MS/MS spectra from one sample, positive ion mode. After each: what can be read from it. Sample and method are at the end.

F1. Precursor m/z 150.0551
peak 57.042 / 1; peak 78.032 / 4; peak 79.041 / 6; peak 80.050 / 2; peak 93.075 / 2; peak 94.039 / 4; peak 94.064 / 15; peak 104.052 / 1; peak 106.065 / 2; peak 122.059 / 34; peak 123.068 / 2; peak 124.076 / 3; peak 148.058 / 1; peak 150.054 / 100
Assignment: The ion is C8H8NO2+. Observed at 0.5 min.
Peak formulas, by exact mass: 78.032 = C5H4N+ loss of C3H4O2; 80.050 = C5H6N+ loss of C3H2O2; 94.064 = C6H8N+ loss of C2O2; 106.065 = C7H8N+ loss of CO2; 122.059 = C7H8NO+ loss of CO; 150.054 = C8H8NO2+ (precursor)

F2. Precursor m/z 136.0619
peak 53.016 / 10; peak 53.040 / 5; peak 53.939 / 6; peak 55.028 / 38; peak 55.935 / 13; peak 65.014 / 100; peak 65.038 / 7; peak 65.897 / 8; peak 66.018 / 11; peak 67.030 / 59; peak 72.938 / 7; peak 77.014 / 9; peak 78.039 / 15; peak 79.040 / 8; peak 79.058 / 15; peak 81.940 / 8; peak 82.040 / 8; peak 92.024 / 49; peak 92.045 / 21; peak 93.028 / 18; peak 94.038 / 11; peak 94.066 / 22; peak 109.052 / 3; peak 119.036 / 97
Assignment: The ion is C5H6N5+. Likely class: Imidazopyrimidines. Observed at 0.4 min.
Peak formulas, by exact mass: 55.028 = C2H3N2+ loss of C3H3N3; 65.014 = C3HN2+ loss of C2H5N3; 67.030 = C3H3N2+ loss of C2H3N3; 77.014 = C4HN2+ loss of CH5N3; 82.040 = C3H4N3+ loss of C2H2N2; 92.024 = C4H2N3+ loss of CH4N2; 119.036 = C5H3N4+ loss of NH3

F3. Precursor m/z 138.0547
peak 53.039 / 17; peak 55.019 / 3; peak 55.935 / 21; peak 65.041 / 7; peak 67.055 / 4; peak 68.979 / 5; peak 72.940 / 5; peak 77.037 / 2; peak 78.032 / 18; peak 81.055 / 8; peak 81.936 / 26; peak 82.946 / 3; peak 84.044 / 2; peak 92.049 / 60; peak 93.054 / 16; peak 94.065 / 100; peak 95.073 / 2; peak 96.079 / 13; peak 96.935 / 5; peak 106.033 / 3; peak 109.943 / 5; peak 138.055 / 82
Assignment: The ion is C7H8NO2+. Likely class: Pyridines and derivatives. Observed at 0.1 min.
Peak formulas, by exact mass: 53.039 = C4H5+ loss of C3H3NO2; 78.032 = C5H4N+ loss of C2H4O2; 92.049 = C6H6N+ loss of CH2O2; 94.065 = C6H8N+ loss of CO2; 138.055 = C7H8NO2+ (precursor)

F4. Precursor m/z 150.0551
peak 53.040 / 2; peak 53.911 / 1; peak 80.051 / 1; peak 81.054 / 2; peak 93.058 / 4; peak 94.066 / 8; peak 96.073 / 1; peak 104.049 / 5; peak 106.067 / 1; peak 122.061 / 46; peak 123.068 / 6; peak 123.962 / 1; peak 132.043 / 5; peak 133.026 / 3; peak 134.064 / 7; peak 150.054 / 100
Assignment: The ion is C8H8NO2+. Observed at 0.4 min.
Peak formulas, by exact mass: 53.040 = C4H5+ loss of C4H3NO2; 94.066 = C6H8N+ loss of C2O2; 104.049 = C7H6N+ loss of CH2O2; 122.061 = C7H8NO+ loss of CO; 132.043 = C8H6NO+ loss of H2O; 150.054 = C8H8NO2+ (precursor)
Possible structures for C8H9NO3 [M+H-H2O]+ (probability): Pyridoxal, Cc1ncc(CO)c(C=O)c1O, p=16%; something else, p=84%

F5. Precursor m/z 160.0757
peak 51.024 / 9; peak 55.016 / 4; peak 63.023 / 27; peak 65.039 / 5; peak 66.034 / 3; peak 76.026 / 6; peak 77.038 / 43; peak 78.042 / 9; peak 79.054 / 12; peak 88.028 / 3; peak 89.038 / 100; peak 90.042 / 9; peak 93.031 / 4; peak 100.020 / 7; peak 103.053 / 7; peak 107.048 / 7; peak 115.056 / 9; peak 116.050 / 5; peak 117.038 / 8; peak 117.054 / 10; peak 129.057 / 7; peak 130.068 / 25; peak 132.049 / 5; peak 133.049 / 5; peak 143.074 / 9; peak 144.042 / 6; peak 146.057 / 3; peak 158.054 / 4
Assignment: The ion is C10H10NO+. Likely class: Quinolines and derivatives. Observed at 0.5 min.
Peak formulas, by exact mass: 51.024 = C4H3+ loss of C6H7NO; 63.023 = C5H3+ loss of C5H7NO; 65.039 = C5H5+ loss of C5H5NO; 77.038 = C6H5+ loss of C4H5NO; 79.054 = C6H7+ loss of C4H3NO; 89.038 = C7H5+ loss of C3H5NO; 103.053 = C8H7+ loss of C2H3NO; 107.048 = C7H7O+ loss of C3H3N; 116.050 = C8H6N+ loss of C2H4O

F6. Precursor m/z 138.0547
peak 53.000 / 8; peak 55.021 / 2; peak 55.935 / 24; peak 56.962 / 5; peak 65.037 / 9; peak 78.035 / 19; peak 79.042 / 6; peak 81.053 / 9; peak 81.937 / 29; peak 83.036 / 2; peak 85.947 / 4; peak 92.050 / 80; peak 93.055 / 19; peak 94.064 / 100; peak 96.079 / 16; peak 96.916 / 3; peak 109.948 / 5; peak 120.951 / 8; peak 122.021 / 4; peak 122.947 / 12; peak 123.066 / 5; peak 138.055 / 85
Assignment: The ion is C7H8NO2+. Likely class: Pyridines and derivatives. Observed at 0.1 min.
Peak formulas, by exact mass: 65.037 = C5H5+ loss of C2H3NO2; 78.035 = C5H4N+ loss of C2H4O2; 92.050 = C6H6N+ loss of CH2O2; 94.064 = C6H8N+ loss of CO2; 138.055 = C7H8NO2+ (precursor)

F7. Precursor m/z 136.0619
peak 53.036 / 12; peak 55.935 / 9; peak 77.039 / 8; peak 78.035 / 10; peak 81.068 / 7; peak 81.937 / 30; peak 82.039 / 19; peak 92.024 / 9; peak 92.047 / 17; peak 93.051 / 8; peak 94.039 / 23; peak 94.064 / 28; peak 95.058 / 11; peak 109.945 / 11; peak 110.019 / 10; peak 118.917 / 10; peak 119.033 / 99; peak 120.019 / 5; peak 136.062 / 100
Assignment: The ion is C5H6N5+. Observed at 0.5 min.
Peak formulas, by exact mass: 82.039 = C3H4N3+ loss of C2H2N2; 92.024 = C4H2N3+ loss of CH4N2; 94.039 = C4H4N3+ loss of CH2N2; 119.033 = C5H3N4+ loss of NH3; 136.062 = C5H6N5+ (precursor)

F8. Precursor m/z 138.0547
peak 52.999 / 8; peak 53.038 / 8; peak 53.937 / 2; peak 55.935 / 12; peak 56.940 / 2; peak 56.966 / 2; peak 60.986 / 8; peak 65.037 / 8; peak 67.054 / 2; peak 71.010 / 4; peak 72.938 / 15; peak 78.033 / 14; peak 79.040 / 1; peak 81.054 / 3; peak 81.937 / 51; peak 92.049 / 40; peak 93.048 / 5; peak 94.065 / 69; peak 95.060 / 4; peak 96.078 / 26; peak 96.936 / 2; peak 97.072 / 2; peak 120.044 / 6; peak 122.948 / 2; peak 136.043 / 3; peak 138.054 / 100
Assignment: The ion is C7H8NO2+. Likely class: Pyridines and derivatives. Observed at 0.1 min.
Peak formulas, by exact mass: 53.038 = C4H5+ loss of C3H3NO2; 65.037 = C5H5+ loss of C2H3NO2; 78.033 = C5H4N+ loss of C2H4O2; 92.049 = C6H6N+ loss of CH2O2; 94.065 = C6H8N+ loss of CO2; 120.044 = C7H6NO+ loss of H2O; 138.054 = C7H8NO2+ (precursor)

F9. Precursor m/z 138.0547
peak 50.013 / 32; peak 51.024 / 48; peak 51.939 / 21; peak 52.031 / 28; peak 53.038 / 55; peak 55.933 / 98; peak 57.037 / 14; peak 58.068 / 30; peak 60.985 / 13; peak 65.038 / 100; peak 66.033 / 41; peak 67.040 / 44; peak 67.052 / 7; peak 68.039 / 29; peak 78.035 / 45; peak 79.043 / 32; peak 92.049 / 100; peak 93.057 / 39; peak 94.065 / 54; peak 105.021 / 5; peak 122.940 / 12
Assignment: The ion is C7H8NO2+. Likely class: Pyridines and derivatives. Observed at 0.2 min.
Peak formulas, by exact mass: 51.024 = C4H3+ loss of C3H5NO2; 53.038 = C4H5+ loss of C3H3NO2; 65.038 = C5H5+ loss of C2H3NO2; 66.033 = C4H4N+ loss of C3H4O2; 78.035 = C5H4N+ loss of C2H4O2; 92.049 = C6H6N+ loss of CH2O2; 94.065 = C6H8N+ loss of CO2

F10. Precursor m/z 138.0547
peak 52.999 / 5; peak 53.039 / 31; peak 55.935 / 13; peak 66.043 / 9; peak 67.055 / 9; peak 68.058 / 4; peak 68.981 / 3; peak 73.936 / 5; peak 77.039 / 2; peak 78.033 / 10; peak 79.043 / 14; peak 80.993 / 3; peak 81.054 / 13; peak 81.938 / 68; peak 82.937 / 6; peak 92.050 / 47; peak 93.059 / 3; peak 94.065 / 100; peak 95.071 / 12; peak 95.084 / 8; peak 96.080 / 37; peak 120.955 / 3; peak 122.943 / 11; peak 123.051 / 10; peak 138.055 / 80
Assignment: The ion is C7H8NO2+. Likely class: Pyridines and derivatives. Observed at 0.3 min.
Peak formulas, by exact mass: 53.039 = C4H5+ loss of C3H3NO2; 67.055 = C5H7+ loss of C2HNO2; 78.033 = C5H4N+ loss of C2H4O2; 92.050 = C6H6N+ loss of CH2O2; 94.065 = C6H8N+ loss of CO2; 138.055 = C7H8NO2+ (precursor)

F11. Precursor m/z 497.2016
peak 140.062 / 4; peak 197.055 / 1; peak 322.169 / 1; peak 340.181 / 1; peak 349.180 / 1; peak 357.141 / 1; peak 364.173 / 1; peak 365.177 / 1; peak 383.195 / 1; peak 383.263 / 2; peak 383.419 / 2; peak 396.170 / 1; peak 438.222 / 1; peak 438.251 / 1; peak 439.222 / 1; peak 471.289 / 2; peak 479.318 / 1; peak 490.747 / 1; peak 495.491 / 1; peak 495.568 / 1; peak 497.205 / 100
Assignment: Unknown. Observed at 1.2 min.

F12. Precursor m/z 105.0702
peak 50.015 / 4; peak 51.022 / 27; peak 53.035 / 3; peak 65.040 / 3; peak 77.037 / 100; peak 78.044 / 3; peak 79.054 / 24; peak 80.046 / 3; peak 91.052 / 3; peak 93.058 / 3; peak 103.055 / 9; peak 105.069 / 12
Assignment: The ion is C8H9+. Observed at 1.4 min.
Peak formulas, by exact mass: 51.022 = C4H3+ loss of C4H6; 77.037 = C6H5+ loss of C2H4; 79.054 = C6H7+ loss of C2H2; 105.069 = C8H9+ (precursor)

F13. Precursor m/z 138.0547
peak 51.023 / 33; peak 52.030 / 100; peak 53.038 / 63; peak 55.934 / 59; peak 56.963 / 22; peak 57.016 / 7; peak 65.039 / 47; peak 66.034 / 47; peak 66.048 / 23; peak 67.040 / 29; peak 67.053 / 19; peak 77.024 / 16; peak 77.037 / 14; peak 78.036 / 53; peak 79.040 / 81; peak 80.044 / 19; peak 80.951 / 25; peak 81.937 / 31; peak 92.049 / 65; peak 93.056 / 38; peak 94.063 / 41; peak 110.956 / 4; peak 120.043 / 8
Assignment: The ion is C7H8NO2+. Likely class: Pyridines and derivatives. Observed at 0.2 min.
Peak formulas, by exact mass: 51.023 = C4H3+ loss of C3H5NO2; 53.038 = C4H5+ loss of C3H3NO2; 65.039 = C5H5+ loss of C2H3NO2; 66.034 = C4H4N+ loss of C3H4O2; 67.053 = C5H7+ loss of C2HNO2; 77.037 = C6H5+ loss of CH3NO2; 92.049 = C6H6N+ loss of CH2O2; 120.043 = C7H6NO+ loss of H2O

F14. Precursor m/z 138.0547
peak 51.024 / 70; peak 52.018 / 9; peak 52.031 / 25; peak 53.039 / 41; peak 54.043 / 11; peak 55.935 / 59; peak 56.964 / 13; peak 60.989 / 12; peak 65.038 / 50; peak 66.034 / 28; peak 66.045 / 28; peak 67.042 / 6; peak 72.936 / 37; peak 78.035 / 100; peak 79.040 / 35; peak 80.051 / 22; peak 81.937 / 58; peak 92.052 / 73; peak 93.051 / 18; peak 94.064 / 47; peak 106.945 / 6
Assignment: The ion is C7H8NO2+. Likely class: Pyridines and derivatives. Observed at 0.1 min.
Peak formulas, by exact mass: 51.024 = C4H3+ loss of C3H5NO2; 52.018 = C3H2N+ loss of C4H6O2; 53.039 = C4H5+ loss of C3H3NO2; 65.038 = C5H5+ loss of C2H3NO2; 66.034 = C4H4N+ loss of C3H4O2; 78.035 = C5H4N+ loss of C2H4O2; 94.064 = C6H8N+ loss of CO2

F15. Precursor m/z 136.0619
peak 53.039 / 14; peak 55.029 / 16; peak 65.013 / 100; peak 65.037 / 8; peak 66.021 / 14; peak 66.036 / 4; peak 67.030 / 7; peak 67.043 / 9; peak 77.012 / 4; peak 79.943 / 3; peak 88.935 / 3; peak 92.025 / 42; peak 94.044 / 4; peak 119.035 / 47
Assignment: C5H5N5, seen as [M+H]+. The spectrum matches Adenine, Nc1ncnc2[nH]cnc12 (MSI level 2). Compound class: Organoheterocyclic compounds / Imidazopyrimidines. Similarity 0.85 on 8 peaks. Observed at 0.5 min.
Peak formulas, by exact mass: 55.029 = C2H3N2+ loss of C3H3N3; 65.013 = C3HN2+ loss of C2H5N3; 67.030 = C3H3N2+ loss of C2H3N3; 77.012 = C4HN2+ loss of CH5N3; 92.025 = C4H2N3+ loss of CH4N2; 119.035 = C5H3N4+ loss of NH3

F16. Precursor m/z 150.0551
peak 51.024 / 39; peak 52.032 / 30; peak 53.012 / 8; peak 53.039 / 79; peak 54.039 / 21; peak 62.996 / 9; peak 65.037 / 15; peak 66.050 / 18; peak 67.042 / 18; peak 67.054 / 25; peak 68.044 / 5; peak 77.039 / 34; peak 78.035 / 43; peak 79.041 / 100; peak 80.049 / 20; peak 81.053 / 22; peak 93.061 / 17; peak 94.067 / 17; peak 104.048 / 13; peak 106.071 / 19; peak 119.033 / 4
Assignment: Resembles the [M+H]+ spectrum of Homarine (C[n+]1ccccc1C(=O)[O-], m/z 138.0550); the precursor differs by +C. Formula C8H7NO2, [M+H]+. Treat the relationship as a lead only. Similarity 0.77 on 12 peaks. Observed at 0.5 min.
Peak formulas, by exact mass: 51.024 = C4H3+ loss of C4H5NO2; 53.039 = C4H5+ loss of C4H3NO2; 65.037 = C5H5+ loss of C3H3NO2; 67.054 = C5H7+ loss of C3HNO2; 77.039 = C6H5+ loss of C2H3NO2; 78.035 = C5H4N+ loss of C3H4O2; 80.049 = C5H6N+ loss of C3H2O2; 104.048 = C7H6N+ loss of CH2O2

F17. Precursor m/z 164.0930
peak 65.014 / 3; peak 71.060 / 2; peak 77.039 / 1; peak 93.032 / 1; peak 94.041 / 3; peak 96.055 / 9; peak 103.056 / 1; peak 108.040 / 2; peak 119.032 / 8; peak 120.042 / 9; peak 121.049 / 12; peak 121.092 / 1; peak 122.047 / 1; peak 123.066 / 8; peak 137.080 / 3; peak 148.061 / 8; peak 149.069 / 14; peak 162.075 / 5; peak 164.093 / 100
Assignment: Tentative: 6-dimethylaminopurine (C7H9N5, [M+H]+), CN(C)c1ncnc2[nH]cnc12, or a close isomer. (Imidazopyrimidines). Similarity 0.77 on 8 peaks. Observed at 0.9 min.
Peak formulas, by exact mass: 71.060 = C3H7N2+ loss of C4H3N3; 94.041 = C4H4N3+ loss of C3H6N2; 96.055 = C4H6N3+ loss of C3H4N2; 121.049 = C5H5N4+ loss of C2H5N; 123.066 = C5H7N4+ loss of C2H3N; 164.093 = C7H10N5+ (precursor)

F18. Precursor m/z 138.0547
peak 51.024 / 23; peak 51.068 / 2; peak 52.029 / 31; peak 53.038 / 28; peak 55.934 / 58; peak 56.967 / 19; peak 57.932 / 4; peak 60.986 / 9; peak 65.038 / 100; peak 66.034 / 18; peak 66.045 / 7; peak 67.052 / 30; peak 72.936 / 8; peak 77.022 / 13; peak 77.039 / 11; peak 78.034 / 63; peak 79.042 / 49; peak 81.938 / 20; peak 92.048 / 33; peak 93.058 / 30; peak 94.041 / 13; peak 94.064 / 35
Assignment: The ion is C7H8NO2+. Likely class: Pyridines and derivatives. Observed at 0.1 min.
Peak formulas, by exact mass: 53.038 = C4H5+ loss of C3H3NO2; 65.038 = C5H5+ loss of C2H3NO2; 66.034 = C4H4N+ loss of C3H4O2; 77.039 = C6H5+ loss of CH3NO2; 78.034 = C5H4N+ loss of C2H4O2; 92.048 = C6H6N+ loss of CH2O2; 94.064 = C6H8N+ loss of CO2

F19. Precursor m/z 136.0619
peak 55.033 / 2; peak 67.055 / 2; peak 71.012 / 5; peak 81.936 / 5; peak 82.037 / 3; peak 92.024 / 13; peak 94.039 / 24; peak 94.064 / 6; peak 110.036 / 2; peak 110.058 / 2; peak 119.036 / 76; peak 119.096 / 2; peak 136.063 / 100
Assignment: [M+H]+, C5H5N5, Nc1ncnc2[nH]cnc12, Adenine [level 2]. (Organoheterocyclic compounds / Imidazopyrimidines). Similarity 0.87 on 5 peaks. Observed at 0.4 min.
Peak formulas, by exact mass: 92.024 = C4H2N3+ loss of CH4N2; 94.039 = C4H4N3+ loss of CH2N2; 119.036 = C5H3N4+ loss of NH3; 136.063 = C5H6N5+ (precursor)

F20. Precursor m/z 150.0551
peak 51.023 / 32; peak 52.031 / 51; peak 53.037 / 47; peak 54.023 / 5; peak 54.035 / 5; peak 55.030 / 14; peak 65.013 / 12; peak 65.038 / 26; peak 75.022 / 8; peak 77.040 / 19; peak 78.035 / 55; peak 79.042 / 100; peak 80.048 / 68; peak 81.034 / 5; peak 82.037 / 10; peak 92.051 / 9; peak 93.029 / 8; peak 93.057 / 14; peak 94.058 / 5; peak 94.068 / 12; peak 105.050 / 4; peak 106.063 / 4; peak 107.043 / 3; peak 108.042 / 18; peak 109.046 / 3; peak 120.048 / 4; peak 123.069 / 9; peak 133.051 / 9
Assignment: The ion is C8H8NO2+. Observed at 0.5 min.
Peak formulas, by exact mass: 51.023 = C4H3+ loss of C4H5NO2; 53.037 = C4H5+ loss of C4H3NO2; 65.038 = C5H5+ loss of C3H3NO2; 77.040 = C6H5+ loss of C2H3NO2; 80.048 = C5H6N+ loss of C3H2O2; 81.034 = C5H5O+ loss of C3H3NO; 92.051 = C6H6N+ loss of C2H2O2

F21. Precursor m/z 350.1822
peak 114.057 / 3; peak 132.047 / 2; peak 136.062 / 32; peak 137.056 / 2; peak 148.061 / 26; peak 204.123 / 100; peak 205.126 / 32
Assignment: Likely formula C16H23N5O4 ([M+H]+, ion C16H24N5O4+). Observed at 1.3 min.

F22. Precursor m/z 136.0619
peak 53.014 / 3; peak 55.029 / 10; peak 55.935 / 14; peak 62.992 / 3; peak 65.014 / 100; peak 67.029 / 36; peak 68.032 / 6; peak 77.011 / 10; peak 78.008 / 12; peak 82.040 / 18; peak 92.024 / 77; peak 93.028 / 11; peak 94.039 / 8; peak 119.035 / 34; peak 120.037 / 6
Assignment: Level 2: Adenine | C5H5N5 | [M+H]+ | Nc1ncnc2[nH]cnc12. Belongs to Organoheterocyclic compounds / Imidazopyrimidines. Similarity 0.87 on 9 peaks. Observed at 0.4 min.
Peak formulas, by exact mass: 53.014 = C2HN2+ loss of C3H5N3; 55.029 = C2H3N2+ loss of C3H3N3; 65.014 = C3HN2+ loss of C2H5N3; 67.029 = C3H3N2+ loss of C2H3N3; 82.040 = C3H4N3+ loss of C2H2N2; 92.024 = C4H2N3+ loss of CH4N2; 94.039 = C4H4N3+ loss of CH2N2; 119.035 = C5H3N4+ loss of NH3

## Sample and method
Organism: Antarctic bacteria
Acquired on: Agilent QTOF
Run details: treatment: untreated control; medium: ISP4
Title: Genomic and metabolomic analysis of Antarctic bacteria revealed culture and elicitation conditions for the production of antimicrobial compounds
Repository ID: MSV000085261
